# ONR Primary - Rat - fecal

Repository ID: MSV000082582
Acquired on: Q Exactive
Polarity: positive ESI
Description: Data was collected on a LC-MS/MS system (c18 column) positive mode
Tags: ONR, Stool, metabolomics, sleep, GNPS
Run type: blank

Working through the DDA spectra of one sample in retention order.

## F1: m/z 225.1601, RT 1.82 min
picco 225.1600: 100 = C12H21N2O2+ precursor | picco 207.1496: 64 = C12H19N2O+ loss of H2O | picco 179.1543: 8 = C11H19N2+ loss of CH2O2 | picco 173.9807: 6 | picco 160.9709: 5 | picco 91.9107: 6 | picco 83.0494: 7 = C5H7O+ loss of C7H14N2O | picco 69.0451: 17 = C3H5N2+ loss of C9H16O2
C12H21N2O2+; most likely C12H20N2O2 as [M+H]+. No structure assigned.

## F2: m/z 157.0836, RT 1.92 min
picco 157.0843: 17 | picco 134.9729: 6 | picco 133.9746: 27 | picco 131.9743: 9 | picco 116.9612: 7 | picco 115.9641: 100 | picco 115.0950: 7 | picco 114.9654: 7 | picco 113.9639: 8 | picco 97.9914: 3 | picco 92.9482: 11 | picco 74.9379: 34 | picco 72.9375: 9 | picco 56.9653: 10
No annotation.

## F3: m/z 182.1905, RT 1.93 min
picco 182.1905: 100 = C12H24N+ precursor | picco 159.9693: 3 | picco 148.9774: 1 | picco 141.9828: 1 | picco 141.9587: 3 | picco 140.9514: 1 | picco 131.9743: 3 | picco 130.9664: 1 | picco 118.9674: 2 | picco 113.9637: 8 | picco 112.9669: 1 | picco 101.1157: 1 | picco 100.1121: 17 = C6H14N+ loss of C6H10 | picco 90.9477: 2 | picco 83.0857: 11 = C6H11+ loss of C6H13N | picco 72.9375: 5 | picco 55.0547: 3 = C4H7+ loss of C8H17N
The ion is C12H24N+. Likely class: Organonitrogen compounds.

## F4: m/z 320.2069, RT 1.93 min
picco 320.2076: 54 = C15H30NO6+ precursor | picco 215.1281: 60 = C11H19O4+ loss of C4H11NO2 | picco 150.1126: 4 | picco 132.1020: 100 = C6H14NO2+ loss of C9H16O4 | picco 125.0958: 4 | picco 114.0914: 12 = C6H12NO+ | picco 88.0758: 9 = C4H10NO+ | picco 70.0655: 9 = C4H8N+
C15H30NO6+; most likely C15H29NO6 as [M+H]+. No structure assigned.
Candidates for C15H29NO6 [M+H]+, with the chance of each: O=C(O)CCCCCCCC(=O)OCCN(CCO)CCO (in silico) 0.13; none of these 0.87

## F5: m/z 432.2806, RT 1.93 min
picco 415.2540: 8 = C18H39O10+ loss of NH3 | picco 177.1123: 15 = C8H17O4+ | picco 133.0860: 59 = C6H13O3+ | picco 89.0598: 100 = C4H9O2+ | picco 87.0442: 6 = C4H7O2+
[M+NH4]+ of C18H38O10: Nonaethylene glycol, OCCOCCOCCOCCOCCOCCOCCOCCOCCO, or an isomer much like it. Likely class: Organooxygen compounds.
Candidates for C18H38O10 [M+NH4]+, with the chance of each: Nonaethylene glycol, OCCOCCOCCOCCOCCOCCOCCOCCOCCO 0.44; none of these 0.56

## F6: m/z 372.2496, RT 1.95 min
picco 372.2493: 10 = C18H34N3O5+ precursor | picco 354.2383: 11 = C18H32N3O4+ loss of H2O | picco 337.2126: 16 = C18H29N2O4+ loss of H2O + NH3 | picco 327.2007: 15 | picco 228.1605: 15 = C12H22NO3+ loss of C6H12N2O2 | picco 227.1756: 8 = C12H23N2O2+ loss of C6H11NO3 | picco 210.1490: 72 = C12H20NO2+ loss of C6H14N2O3 | picco 209.1655: 3 | picco 182.1543: 17 = C11H20NO+ loss of C7H14N2O4 | picco 177.1125: 13 | picco 133.0860: 59 | picco 128.0707: 12 = C6H10NO2+ | picco 114.0914: 8 = C6H12NO+ | picco 111.0442: 8 = C6H7O2+ | picco 100.1120: 13 = C6H14N+ | picco 100.0757: 4 | picco 89.0598: 100 | picco 73.0288: 63 = C3H5O2+
C18H34N3O5+; most likely C18H33N3O5 as [M+H]+. No structure assigned. Likely class: Fatty Acyls.
Candidates for C18H33N3O5 [M+H]+, with the chance of each: NC(=O)CCCCC(=O)NCCCCCCNC(=O)CCCCC(=O)O (in silico) 0.12; none of these 0.88

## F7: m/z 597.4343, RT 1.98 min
picco 597.4296: 9 = C30H57N6O6+ precursor | picco 580.4073: 7 = C30H54N5O6+ loss of NH3 | picco 453.3414: 4 = C19H45N6O6+ loss of C11H12 | picco 436.3202: 4 | picco 354.2393: 11 = C18H32N3O4+ | picco 337.2117: 17 = C18H29N2O4+ | picco 336.2277: 10 = C18H30N3O3+ | picco 244.2021: 9 = C12H26N3O2+ | picco 228.1601: 10 = C12H22NO3+ | picco 227.1765: 14 = C12H23N2O2+ | picco 210.1491: 100 = C12H20NO2+ | picco 209.1645: 21 = C12H21N2O+ | picco 182.1539: 28 = C11H20NO+ | picco 140.0708: 4 | picco 128.0707: 12 = C6H10NO2+ | picco 111.0443: 3 | picco 100.1122: 25 = C6H14N+ | picco 91.9108: 4
C30H57N6O6+; most likely C30H56N6O6 as [M+H]+. No structure assigned. Likely class: Fatty Acyls.
Candidates for C30H56N6O6 [M+H]+, with the chance of each: NC(=O)CCCCC(=O)NCCCCCCNC(=O)CCCCC(=O)NCCCCCCNC(=O)CCCCC(N)=O (in silico) 0.14; none of these 0.86

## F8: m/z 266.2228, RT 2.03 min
picco 266.2227: 100 = C15H28N3O+ precursor | picco 250.1998: 6 | picco 249.1964: 60 = C15H25N2O+ loss of NH3 | picco 221.2015: 4 = C14H25N2+ loss of CH3NO | picco 69.0451: 4 = C3H5N2+ loss of C12H23NO
The ion is C15H28N3O+.

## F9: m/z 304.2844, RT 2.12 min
picco 304.2843: 100 = C17H38NO3+ precursor | picco 199.1693: 2 | picco 164.1282: 2 = C7H18NO3+ loss of C10H20 | picco 146.1178: 28 = C7H16NO2+ loss of C10H22O | picco 132.1020: 4 = C6H14NO2+ loss of C11H24O | picco 118.0864: 29 = C5H12NO2+ loss of C12H26O | picco 102.0915: 7 = C5H12NO+ | picco 88.0761: 1 = C4H10NO+ | picco 85.1014: 1 = C6H13+ | picco 71.0858: 3 = C5H11+ | picco 69.0452: 2 | picco 57.0704: 3 = C4H9+
The ion is C17H38NO3+.

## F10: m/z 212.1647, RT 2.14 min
picco 212.1645: 100 = C12H22NO2+ precursor | picco 194.1547: 12 = C12H20NO+ loss of H2O | picco 184.1697: 12 = C11H22NO+ loss of CO | picco 167.1434: 18 = C11H19O+ loss of CH3NO | picco 166.1592: 91 = C11H20N+ loss of CH2O2 | picco 162.9930: 25 | picco 149.1327: 66 = C11H17+ loss of CH5NO2 | picco 121.1012: 17 = C9H13+ loss of C3H9NO2 | picco 111.0806: 15 = C7H11O+ loss of C5H11NO | picco 109.1013: 16 = C8H13+ loss of C4H9NO2 | picco 107.0856: 24 = C8H11+ loss of C4H11NO2 | picco 97.0647: 13 = C6H9O+ loss of C6H13NO | picco 95.0857: 16 = C7H11+ loss of C5H11NO2 | picco 93.0699: 31 = C7H9+ loss of C5H13NO2 | picco 83.0857: 44 = C6H11+ loss of C6H11NO2 | picco 81.0701: 29 = C6H9+ loss of C6H13NO2 | picco 69.0702: 28 = C5H9+ loss of C7H13NO2 | picco 67.0546: 16 = C5H7+ loss of C7H15NO2
The ion is C12H22NO2+.

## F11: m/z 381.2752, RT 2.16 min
picco 381.2750: 96 = C21H37N2O4+ precursor | picco 363.2652: 6 = C21H35N2O3+ loss of H2O | picco 101.0600: 7 = C5H9O2+ | picco 69.0451: 100 = C3H5N2+ | picco 59.0498: 7 = C3H7O+
C21H37N2O4+; most likely C21H36N2O4 as [M+H]+. No structure assigned.

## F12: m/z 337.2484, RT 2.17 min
picco 337.2484: 95 = C19H33N2O3+ precursor | picco 319.2376: 6 = C19H31N2O2+ loss of H2O | picco 291.1118: 3 | picco 273.1007: 3 | picco 234.1825: 3 | picco 126.0528: 5 | picco 101.0598: 10 = C5H9O2+ | picco 83.0857: 4 | picco 81.0700: 3 | picco 69.0702: 3 | picco 69.0451: 100 = C3H5N2+
The ion is C19H33N2O3+.

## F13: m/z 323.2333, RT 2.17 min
picco 323.2331: 75 = C18H31N2O3+ precursor | picco 305.2227: 3 | picco 109.1015: 3 | picco 87.0443: 5 = C4H7O2+ | picco 81.0702: 3 | picco 69.0451: 100 = C3H5N2+ | picco 57.0704: 5 = C4H9+
Tentative composition C18H31N2O3+.

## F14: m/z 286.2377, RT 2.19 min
picco 286.2367: 8 = C16H32NO3+ precursor | picco 193.0030: 3 | picco 156.1750: 100 = C10H22N+ loss of C6H10O3 | picco 142.1593: 8 = C9H20N+ loss of C7H12O3 | picco 130.0864: 66 = C6H12NO2+ loss of C10H20O | picco 116.0706: 20 = C5H10NO2+ loss of C11H22O | picco 112.0757: 30 = C6H10NO+ loss of C10H22O2 | picco 98.0602: 10 = C5H8NO+ loss of C11H24O2 | picco 83.0857: 4 = C6H11+ | picco 69.0703: 13 = C5H9+ | picco 69.0451: 8
The ion is C16H32NO3+.

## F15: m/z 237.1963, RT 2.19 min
picco 237.1965: 100 = C14H25N2O+ precursor | picco 196.1178: 5 | picco 195.1147: 11 | picco 95.0855: 11 = C7H11+ loss of C7H14N2O | picco 83.0857: 3 | picco 81.0702: 7 = C6H9+ loss of C8H16N2O | picco 69.0451: 77 = C3H5N2+ loss of C11H20O | picco 67.0546: 2 | picco 57.0703: 5 = C4H9+ loss of C10H16N2O
C14H25N2O+; most likely C14H24N2O as [M+H]+. No structure assigned.

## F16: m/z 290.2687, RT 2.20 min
picco 290.2687: 100 = C16H36NO3+ precursor | picco 272.2575: 1 | picco 267.0586: 1 | picco 164.1280: 1 = C7H18NO3+ loss of C9H18 | picco 147.1210: 1 | picco 146.1176: 29 = C7H16NO2+ loss of C9H20O | picco 118.0863: 29 = C5H12NO2+ loss of C11H24O | picco 102.0914: 7 = C5H12NO+ loss of C11H24O2 | picco 88.0759: 1 | picco 85.1015: 1 = C6H13+ | picco 74.0603: 1 = C3H8NO+ | picco 71.0858: 2 = C5H11+ | picco 57.0704: 1
C16H36NO3+; most likely C16H35NO3 as [M+H]+. No structure assigned. Likely class: Organonitrogen compounds.
Candidates for C16H35NO3 [M+H]+, with the chance of each: 2-[2-hydroxyethyl(3-nonoxypropyl)amino]ethanol, CCCCCCCCCOCCCN(CCO)CCO 0.41; CC(C)CCCCCCOCCCN(CCO)CCO (in silico) 0.03; none of these 0.56

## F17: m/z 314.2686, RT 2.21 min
picco 314.2696: 14 = C18H36NO3+ precursor | picco 172.1333: 53 = C9H18NO2+ loss of C9H18O | picco 158.1177: 62 = C8H16NO2+ loss of C10H20O | picco 156.1748: 34 = C10H22N+ loss of C8H14O3 | picco 154.1230: 18 = C9H16NO+ loss of C9H20O2 | picco 142.1592: 100 = C9H20N+ loss of C9H16O3 | picco 140.1071: 29 = C8H14NO+ loss of C10H22O2 | picco 128.1434: 29 = C8H18N+ loss of C10H18O3 | picco 109.1015: 3 | picco 97.1013: 11 = C7H13+ | picco 95.0856: 16 = C7H11+ | picco 83.0859: 6 = C6H11+ | picco 69.0702: 12 = C5H9+ | picco 69.0452: 5
The ion is C18H36NO3+.

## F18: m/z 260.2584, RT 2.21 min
picco 260.2585: 100 = C15H34NO2+ precursor | picco 120.1020: 10 = C5H14NO2+ loss of C10H20 | picco 102.0914: 68 = C5H12NO+ loss of C10H22O | picco 88.0757: 2 | picco 85.1014: 5 = C6H13+ loss of C9H21NO2 | picco 84.0810: 5 = C5H10N+ loss of C10H24O2 | picco 74.0604: 16 = C3H8NO+ loss of C12H26O | picco 71.0859: 6 = C5H11+ loss of C10H23NO2 | picco 57.0704: 5 = C4H9+ | picco 56.0501: 3 = C3H6N+
C15H34NO2+; most likely C15H33NO2 as [M+H]+. No structure assigned.

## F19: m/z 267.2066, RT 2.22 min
picco 267.2067: 100 = C15H27N2O2+ precursor | picco 249.2327: 9 | picco 95.0856: 4 = C7H11+ loss of C8H16N2O2 | picco 83.0858: 3 | picco 81.0701: 4 = C6H9+ loss of C9H18N2O2 | picco 69.0451: 87 = C3H5N2+ loss of C12H22O2
C15H27N2O2+; most likely C15H26N2O2 as [M+H]+. No structure assigned.
Candidates for C15H26N2O2 [M+H]+, with the chance of each: 12-imidazol-1-yldodecanoic acid, O=C(O)CCCCCCCCCCCn1ccnc1 0.41; none of these 0.59

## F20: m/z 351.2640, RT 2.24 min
picco 351.2643: 89 = C20H35N2O3+ precursor | picco 306.2395: 5 | picco 287.1162: 4 | picco 111.0441: 3 | picco 101.0598: 71 = C5H9O2+ | picco 83.0858: 4 | picco 83.0606: 3 | picco 81.0700: 5 = C6H9+ | picco 69.0702: 3 | picco 69.0451: 100 = C3H5N2+ | picco 59.0496: 5 = C3H7O+ | picco 57.0703: 3
Level 4: C20H34N2O3 | [M+H]+.

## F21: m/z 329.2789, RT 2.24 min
picco 329.2799: 14 = C18H37N2O3+ precursor | picco 266.2479: 12 = C17H32NO+ loss of CH5NO2 | picco 147.1130: 6 = C6H15N2O2+ loss of C12H22O | picco 130.0863: 13 = C6H12NO2+ loss of C12H25NO | picco 129.1023: 3 = C6H13N2O+ | picco 84.0810: 100 = C5H10N+
C18H36N2O3, seen as [M+H]+. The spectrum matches Lauroyl Lysine, C(CC)CCCCCCCCC(=O)NCCCCC(N)C(=O)O (MSI level 2). Ambiguous: Lys-C12:0 fits too. Belongs to Organic acids and derivatives / Carboxylic acids and derivatives.

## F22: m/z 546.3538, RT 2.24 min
picco 487.2807: 30 = C23H45NaO7P+ loss of C3H9N | picco 399.1220: 9 | picco 341.3052: 9 = C21H41O3+ | picco 317.8186: 7 | picco 269.9961: 7 | picco 171.8873: 7 | picco 146.9824: 8 = C2H5NaO4P+ | picco 133.0861: 14 | picco 132.1021: 25 | picco 124.9996: 23 | picco 104.1072: 100 = C5H14NO+ | picco 89.0600: 46 | picco 87.0442: 7 | picco 86.0967: 15 = C5H12N+ | picco 85.1015: 14 | picco 71.0860: 12 | picco 59.0496: 11 | picco 57.0704: 7
[M+Na]+ of C26H54NO7P. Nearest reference: LPC 18:0; the fit is partial. Compound class: lysophosphatidylcholine.

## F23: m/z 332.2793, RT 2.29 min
picco 332.2794: 100 = C18H38NO4+ precursor | picco 314.2233: 10 | picco 227.2003: 29 = C14H27O2+ loss of C4H11NO2 | picco 174.1126: 4 = C8H16NO3+ loss of C10H22O | picco 160.0970: 18 = C7H14NO3+ loss of C11H24O | picco 146.1178: 17 = C7H16NO2+ loss of C11H22O2 | picco 146.0817: 8 = C6H12NO3+ loss of C12H26O | picco 132.1019: 31 = C6H14NO2+ | picco 132.0656: 10 = C5H10NO3+ | picco 118.0861: 23 = C5H12NO2+ | picco 116.0707: 7 = C5H10NO2+ | picco 114.0916: 4 = C6H12NO+ | picco 102.0913: 10 = C5H12NO+ | picco 88.0758: 17 = C4H10NO+ | picco 86.0604: 4 = C4H8NO+ | picco 73.0288: 4 = C3H5O2+ | picco 69.0450: 8 | picco 57.0704: 7 = C4H9+
C18H38NO4+; most likely C18H37NO4 as [M+H]+. No structure assigned.

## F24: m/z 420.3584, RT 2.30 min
picco 420.3589: 100 = C25H46N3O2+ precursor | picco 403.3318: 5 = C25H43N2O2+ loss of NH3 | picco 374.1757: 8 | picco 155.0106: 9 | picco 109.1012: 5 = C8H13+ | picco 98.9842: 4 | picco 95.0855: 7 = C7H11+ | picco 93.0699: 3 | picco 81.0701: 5 = C6H9+ | picco 71.0860: 6 = C5H11+ | picco 69.0702: 3 | picco 69.0451: 91 = C3H5N2+ | picco 57.0705: 6 = C4H9+
C25H46N3O2+ fits the precursor and fragments; [M+H]+ of C25H45N3O2. Structure not assigned.

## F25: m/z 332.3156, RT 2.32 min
picco 332.3159: 100 = C19H42NO3+ precursor | picco 227.2004: 6 | picco 164.1281: 1 = C7H18NO3+ loss of C12H24 | picco 146.1178: 27 = C7H16NO2+ loss of C12H26O | picco 132.1021: 9 = C6H14NO2+ | picco 118.0863: 26 = C5H12NO2+ | picco 102.0915: 6 = C5H12NO+ | picco 91.0541: 3 = C7H7+ | picco 88.0758: 3 = C4H10NO+ | picco 85.1017: 1 | picco 84.0811: 1 | picco 74.0605: 1 | picco 71.0858: 1 = C5H11+ | picco 69.0451: 1 | picco 57.0703: 4 = C4H9+
The ion is C19H42NO3+. Likely class: Organonitrogen compounds.

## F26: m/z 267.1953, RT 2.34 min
picco 267.1955: 100 = C16H27O3+ precursor | picco 249.1847: 84 = C16H25O2+ loss of H2O | picco 226.1230: 17 | picco 137.0961: 17 = C9H13O+ loss of C7H14O2 | picco 123.0803: 21 = C8H11O+ loss of C8H16O2 | picco 109.1014: 16 = C8H13+ loss of C8H14O3 | picco 109.0648: 21 = C7H9O+ loss of C9H18O2 | picco 107.0856: 18 = C8H11+ loss of C8H16O3 | picco 107.0493: 16 = C7H7O+ loss of C9H20O2 | picco 95.0855: 38 = C7H11+ loss of C9H16O3 | picco 93.0701: 18 = C7H9+ loss of C9H18O3 | picco 91.0543: 50 = C7H7+ loss of C9H20O3 | picco 81.0701: 30 = C6H9+ loss of C10H18O3 | picco 79.0546: 19 = C6H7+ loss of C10H20O3 | picco 71.0496: 17 = C4H7O+ loss of C12H20O2 | picco 69.0704: 19 = C5H9+ loss of C11H18O3 | picco 67.0547: 19 = C5H7+ | picco 57.0704: 27 = C4H9+
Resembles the [M+H]+ spectrum of FA 18:3;O (m/z 295.2268); the precursor differs by -C2H4. Formula C16H26O3, [M+H]+. The formula is firmer than the structure.

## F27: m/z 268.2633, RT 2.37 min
picco 268.2636: 100 = C17H34NO+ precursor | picco 251.2000: 6 | picco 219.0194: 3 | picco 141.1275: 6 = C9H17O+ loss of C8H17N | picco 133.1013: 3 = C10H13+ loss of C7H21NO | picco 123.1170: 3 = C9H15+ loss of C8H19NO | picco 121.1012: 3 = C9H13+ loss of C8H21NO | picco 109.1015: 5 = C8H13+ loss of C9H21NO | picco 97.1014: 3 = C7H13+ loss of C10H21NO | picco 95.0858: 11 = C7H11+ loss of C10H23NO | picco 93.0698: 2 = C7H9+ loss of C10H25NO | picco 85.1015: 3 = C6H13+ loss of C11H21NO | picco 83.0857: 6 = C6H11+ loss of C11H23NO | picco 81.0701: 8 = C6H9+ loss of C11H25NO | picco 71.0859: 10 = C5H11+ loss of C12H23NO | picco 69.0702: 8 = C5H9+ loss of C12H25NO | picco 67.0547: 6 = C5H7+ | picco 57.0704: 13 = C4H9+
The ion is C17H34NO+.

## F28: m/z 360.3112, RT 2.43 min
picco 360.3108: 48 = C20H42NO4+ precursor | picco 256.2360: 7 | picco 255.2319: 81 = C16H31O2+ loss of C4H11NO2 | picco 132.1020: 100 = C6H14NO2+ | picco 114.0915: 13 = C6H12NO+ | picco 88.0757: 13 = C4H10NO+ | picco 70.0655: 8 = C4H8N+
The ion is C20H42NO4+. Likely class: Fatty Acyls.

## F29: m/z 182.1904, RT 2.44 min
picco 182.1905: 100 = C12H24N+ precursor | picco 159.9693: 1 | picco 141.9834: 1 | picco 141.9586: 1 | picco 131.9743: 1 | picco 118.9674: 3 | picco 113.9638: 4 | picco 100.1122: 18 = C6H14N+ loss of C6H10 | picco 90.9478: 1 | picco 83.0857: 11 = C6H11+ loss of C6H13N | picco 72.9374: 2 | picco 55.0547: 3 = C4H7+ loss of C8H17N
The ion is C12H24N+. Likely class: Organonitrogen compounds.
